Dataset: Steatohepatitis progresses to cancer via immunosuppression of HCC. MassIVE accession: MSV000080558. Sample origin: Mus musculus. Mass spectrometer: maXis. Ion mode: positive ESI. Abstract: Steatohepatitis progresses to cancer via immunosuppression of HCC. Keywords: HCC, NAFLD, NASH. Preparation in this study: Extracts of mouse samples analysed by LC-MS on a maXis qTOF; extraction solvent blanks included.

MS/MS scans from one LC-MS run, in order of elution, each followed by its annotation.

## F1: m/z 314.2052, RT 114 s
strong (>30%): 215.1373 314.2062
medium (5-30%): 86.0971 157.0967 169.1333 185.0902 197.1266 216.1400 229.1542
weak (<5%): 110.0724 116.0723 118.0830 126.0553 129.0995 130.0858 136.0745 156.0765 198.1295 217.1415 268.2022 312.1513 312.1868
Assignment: Likely formula C15H27N3O4 ([M+H]+, ion C15H28N3O4+). Estimated probability 0.91.

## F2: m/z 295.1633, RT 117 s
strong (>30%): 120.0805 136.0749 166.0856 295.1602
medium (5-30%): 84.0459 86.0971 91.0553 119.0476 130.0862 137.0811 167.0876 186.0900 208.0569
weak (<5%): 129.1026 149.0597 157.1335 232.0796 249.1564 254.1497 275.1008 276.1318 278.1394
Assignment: Formula C15H22N2O4, ion [M+H]+. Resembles H-Tyr-Leu-OH (CC(C)CC(NC(=O)C(N)Cc1ccc(O)cc1)C(=O)O) but not peak for peak; possibly an isomer. Class: Organic acids and derivatives > Carboxylic acids and derivatives.

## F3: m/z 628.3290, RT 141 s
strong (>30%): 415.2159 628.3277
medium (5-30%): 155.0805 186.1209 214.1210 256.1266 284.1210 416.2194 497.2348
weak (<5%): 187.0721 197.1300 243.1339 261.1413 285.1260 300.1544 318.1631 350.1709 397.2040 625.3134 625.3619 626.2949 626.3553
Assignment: Likely formula C27H45N7O10 ([M+H]+, ion C27H46N7O10+). Estimated probability 0.96.
Structure candidates for C27H45N7O10 [M+H]+, most likely first: CCC(C)C(NC(=O)C(CCC(=O)O)NC(=O)CNC(=O)C1CCCN1C(=O)C(NC(=O)C(N)CC(N)=O)C(C)C)C(=O)O (in silico) (8%) | CC(C)CC(NC(=O)C(CCC(=O)O)NC(=O)CNC(=O)C1CCCN1C(=O)C(NC(=O)C(N)CC(N)=O)C(C)C)C(=O)O (in silico) (3%) | none of these (89%)

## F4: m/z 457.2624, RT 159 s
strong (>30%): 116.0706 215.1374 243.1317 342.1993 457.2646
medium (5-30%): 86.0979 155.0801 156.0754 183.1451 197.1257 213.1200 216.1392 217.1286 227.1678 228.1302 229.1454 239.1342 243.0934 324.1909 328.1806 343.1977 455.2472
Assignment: Likely formula C21H36N4O7 ([M+H]+, ion C21H37N4O7+). Likely class: Carboxylic acids and derivatives. Estimated probability 0.93.
Structure candidates for C21H36N4O7 [M+H]+, most likely first: CC(C)CC(NC(=O)C(N)CCC(=O)O)C(=O)NC(C(=O)N1CCCC1C(=O)O)C(C)C (in silico) (7%) | CCC(C)C(NC(=O)C(N)CCC(=O)O)C(=O)NC(C(=O)N1CCCC1C(=O)O)C(C)C (in silico) (6%) | none of these (87%)

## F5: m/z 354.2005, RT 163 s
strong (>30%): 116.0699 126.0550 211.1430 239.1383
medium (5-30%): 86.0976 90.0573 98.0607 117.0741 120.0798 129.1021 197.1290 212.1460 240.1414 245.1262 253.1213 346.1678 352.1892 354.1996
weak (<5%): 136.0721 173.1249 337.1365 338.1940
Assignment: Likely formula C17H27N3O5 ([M+H]+, ion C17H28N3O5+). Likely class: Carboxylic acids and derivatives. Estimated probability 0.94.
Structure candidates for C17H27N3O5 [M+H]+, most likely first: CCC(C)C(NC(=O)C1CCCN1C=O)C(=O)N1CCCC1C(=O)O (in silico) (12%) | CC(C)CC(NC(=O)C1CCCN1C=O)C(=O)N1CCCC1C(=O)O (in silico) (6%) | none of these (82%)

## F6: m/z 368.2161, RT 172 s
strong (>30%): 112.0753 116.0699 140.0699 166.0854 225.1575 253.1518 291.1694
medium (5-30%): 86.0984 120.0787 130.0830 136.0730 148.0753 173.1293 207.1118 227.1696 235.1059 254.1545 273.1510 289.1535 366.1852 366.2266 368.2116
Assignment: Likely formula C18H29N3O5 ([M+H]+, ion C18H30N3O5+). Estimated probability 0.91.

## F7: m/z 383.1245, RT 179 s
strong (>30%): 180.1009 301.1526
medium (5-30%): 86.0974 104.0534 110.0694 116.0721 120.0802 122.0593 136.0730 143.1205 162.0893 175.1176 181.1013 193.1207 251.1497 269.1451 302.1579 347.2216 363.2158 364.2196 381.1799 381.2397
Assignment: No annotation.

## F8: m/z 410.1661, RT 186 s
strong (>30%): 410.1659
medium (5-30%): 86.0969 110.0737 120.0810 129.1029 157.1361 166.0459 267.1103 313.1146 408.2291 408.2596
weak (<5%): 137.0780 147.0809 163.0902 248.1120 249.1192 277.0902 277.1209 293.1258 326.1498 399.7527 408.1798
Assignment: Likely formula C20H25N3O5 ([M+Na]+, ion C20H25N3NaO5+). Likely class: Carboxylic acids and derivatives. Another ion of the same compound would help confirm this. Estimated probability 0.93.

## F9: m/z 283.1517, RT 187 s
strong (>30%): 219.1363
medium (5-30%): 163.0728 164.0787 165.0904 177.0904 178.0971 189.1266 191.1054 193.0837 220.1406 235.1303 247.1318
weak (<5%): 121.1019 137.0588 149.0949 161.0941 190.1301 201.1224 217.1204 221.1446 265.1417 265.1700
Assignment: Likely formula C15H22O5 ([M+H]+, ion C15H23O5+). Estimated probability 0.96.

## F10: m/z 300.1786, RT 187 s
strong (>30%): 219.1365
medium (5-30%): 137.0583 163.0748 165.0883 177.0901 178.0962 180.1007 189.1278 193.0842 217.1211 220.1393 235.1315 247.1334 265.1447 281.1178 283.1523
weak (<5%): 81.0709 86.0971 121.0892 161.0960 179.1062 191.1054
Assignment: Likely formula C15H22O5 ([M+NH4]+, ion C15H26NO5+). Estimated probability 0.97.

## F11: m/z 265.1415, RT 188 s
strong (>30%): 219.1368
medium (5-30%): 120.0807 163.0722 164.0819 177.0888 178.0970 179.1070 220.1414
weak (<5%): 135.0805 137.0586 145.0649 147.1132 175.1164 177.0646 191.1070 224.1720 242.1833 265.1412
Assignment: The ion is C15H21O4+. Estimated probability 1.00.

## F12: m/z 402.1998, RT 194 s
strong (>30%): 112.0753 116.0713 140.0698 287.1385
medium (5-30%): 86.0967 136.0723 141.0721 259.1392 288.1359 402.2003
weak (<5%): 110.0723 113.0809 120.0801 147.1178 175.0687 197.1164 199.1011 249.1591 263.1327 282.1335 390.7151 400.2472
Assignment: Likely formula C21H27N3O5 ([M+H]+, ion C21H28N3O5+). Estimated probability 0.97.
Structure candidates for C21H27N3O5 [M+H]+, most likely first: CC(=O)N1CCCC1C(=O)NC(Cc1ccccc1)C(=O)N1CCCC1C(=O)O (in silico) (23%) | none of these (77%)

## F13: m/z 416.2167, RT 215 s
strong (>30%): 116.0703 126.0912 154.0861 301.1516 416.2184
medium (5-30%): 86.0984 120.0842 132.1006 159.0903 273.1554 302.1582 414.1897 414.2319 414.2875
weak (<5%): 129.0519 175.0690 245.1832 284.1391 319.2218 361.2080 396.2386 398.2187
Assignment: Likely formula C22H29N3O5 ([M+H]+, ion C22H30N3O5+). Estimated probability 0.91.
Structure candidates for C22H29N3O5 [M+H]+, most likely first: CCC(=O)N1CCCC1C(=O)NC(Cc1ccccc1)C(=O)N1CCCC1C(=O)O (in silico) (12%) | none of these (88%)

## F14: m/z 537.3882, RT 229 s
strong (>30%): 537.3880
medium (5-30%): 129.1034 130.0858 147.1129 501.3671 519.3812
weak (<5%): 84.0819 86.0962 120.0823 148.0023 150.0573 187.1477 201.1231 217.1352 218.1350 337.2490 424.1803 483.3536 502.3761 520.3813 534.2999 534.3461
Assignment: Likely formula C30H52N2O6 ([M+H]+, ion C30H53N2O6+). Estimated probability 0.97.

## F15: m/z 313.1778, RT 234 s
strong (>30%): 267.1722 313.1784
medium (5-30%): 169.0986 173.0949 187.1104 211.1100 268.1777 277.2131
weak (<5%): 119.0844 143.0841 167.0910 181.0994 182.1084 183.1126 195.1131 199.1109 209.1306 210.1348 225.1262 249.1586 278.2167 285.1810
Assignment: The ion is C20H25O3+. Estimated probability 1.00.

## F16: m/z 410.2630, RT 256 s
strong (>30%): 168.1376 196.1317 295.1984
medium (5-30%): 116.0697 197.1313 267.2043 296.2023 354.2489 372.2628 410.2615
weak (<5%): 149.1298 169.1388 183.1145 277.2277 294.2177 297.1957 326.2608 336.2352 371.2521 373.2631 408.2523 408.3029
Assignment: Likely formula C21H35N3O5 ([M+H]+, ion C21H36N3O5+). Likely class: Carboxylic acids and derivatives. Estimated probability 0.97.

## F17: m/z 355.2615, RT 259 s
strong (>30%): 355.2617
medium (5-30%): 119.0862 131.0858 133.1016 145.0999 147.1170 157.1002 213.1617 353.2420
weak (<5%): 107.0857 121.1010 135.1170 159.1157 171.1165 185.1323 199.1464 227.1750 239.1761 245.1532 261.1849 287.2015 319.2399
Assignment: The ion is C24H35O2+. Likely class: Steroids and steroid derivatives. Estimated probability 0.99.
Structure candidates for C24H38O4 [M+H-2H2O]+, most likely first: CC(CCC(=O)O)C1CCC2C3C(O)CC4CCC=CC4(C)C3CC(O)C12C (6%) | Apocholic acid, CC(CCC(=O)O)C1CCC2=C3CCC4CC(O)CCC4(C)C3CC(O)C21C (4%) | none of these (90%)

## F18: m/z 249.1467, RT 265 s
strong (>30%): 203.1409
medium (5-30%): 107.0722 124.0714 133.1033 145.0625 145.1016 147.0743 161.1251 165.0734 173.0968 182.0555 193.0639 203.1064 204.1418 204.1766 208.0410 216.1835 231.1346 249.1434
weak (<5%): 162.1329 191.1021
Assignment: The ion is C15H21O3+. Estimated probability 0.92.

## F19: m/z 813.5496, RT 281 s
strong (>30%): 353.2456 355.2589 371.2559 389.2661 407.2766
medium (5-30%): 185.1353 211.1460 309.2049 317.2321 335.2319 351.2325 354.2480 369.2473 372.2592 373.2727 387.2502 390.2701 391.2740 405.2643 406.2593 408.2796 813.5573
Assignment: The ion is C48H77O10+. Likely class: Steroids and steroid derivatives. Estimated probability 1.00.

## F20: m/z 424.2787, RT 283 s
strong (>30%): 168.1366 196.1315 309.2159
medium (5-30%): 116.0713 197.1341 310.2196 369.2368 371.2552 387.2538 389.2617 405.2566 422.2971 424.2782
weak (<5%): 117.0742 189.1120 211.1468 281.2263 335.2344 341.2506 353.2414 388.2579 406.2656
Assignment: Likely formula C22H37N3O5 ([M+H]+, ion C22H38N3O5+). Estimated probability 0.92.

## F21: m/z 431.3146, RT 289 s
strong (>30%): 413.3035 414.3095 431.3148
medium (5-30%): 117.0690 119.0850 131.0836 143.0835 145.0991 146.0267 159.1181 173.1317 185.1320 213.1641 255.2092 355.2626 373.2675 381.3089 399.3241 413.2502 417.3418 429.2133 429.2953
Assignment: The ion is C27H43O4+. Likely class: Steroids and steroid derivatives. Estimated probability 0.97.
Structure candidates, most likely first: CC(CCC(=O)OCCCO)C1CCC2C3C(O)CC4CC(O)CCC4(C)C3CC(O)C12C as [M+H-2H2O]+ (30%) | COCCOC(=O)CCC(C)C1CCC2C3C(O)CC4CC(O)CCC4(C)C3CC(O)C12C as [M+H-2H2O]+ (8%) | C=CCOC(=O)CCC(C)C1CCC2C3C(O)CC4CC(O)CCC4(C)C3CC(O)C12C as [M+H-H2O]+ (5%) | CC(CCCC(CO)C(=O)O)C1CCC2C3C(O)CC4CC(O)CCC4(C)C3CC(O)C12C as [M+H-2H2O]+ (4%) | CC(CCCC(=O)OCCO)C1CCC2C3C(O)CC4CC(O)CCC4(C)C3CC(O)C12C as [M+H-2H2O]+ (in silico) (3%) | none of these (50%)

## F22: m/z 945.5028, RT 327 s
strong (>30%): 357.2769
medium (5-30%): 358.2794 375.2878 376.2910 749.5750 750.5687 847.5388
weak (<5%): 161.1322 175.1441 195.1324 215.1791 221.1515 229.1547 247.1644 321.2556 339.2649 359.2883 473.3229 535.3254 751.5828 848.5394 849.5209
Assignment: The ion is C48H81O14S2+. Likely class: Steroids and steroid derivatives. Estimated probability 0.99.

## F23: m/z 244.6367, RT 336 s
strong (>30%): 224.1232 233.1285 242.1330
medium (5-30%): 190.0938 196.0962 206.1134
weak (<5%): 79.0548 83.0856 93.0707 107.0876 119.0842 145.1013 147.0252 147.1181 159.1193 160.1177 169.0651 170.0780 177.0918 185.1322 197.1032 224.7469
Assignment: Not annotated.

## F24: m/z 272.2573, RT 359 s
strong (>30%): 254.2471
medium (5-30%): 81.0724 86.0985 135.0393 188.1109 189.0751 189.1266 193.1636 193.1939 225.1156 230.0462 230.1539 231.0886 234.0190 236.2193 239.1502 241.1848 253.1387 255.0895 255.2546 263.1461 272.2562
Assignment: The ion is C16H34NO2+. Estimated probability 0.99.

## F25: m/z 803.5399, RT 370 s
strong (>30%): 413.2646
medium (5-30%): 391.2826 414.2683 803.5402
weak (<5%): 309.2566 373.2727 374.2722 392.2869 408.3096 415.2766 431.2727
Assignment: The ion is C48H76NaO8+. Likely class: Steroids and steroid derivatives. Estimated probability 1.00.
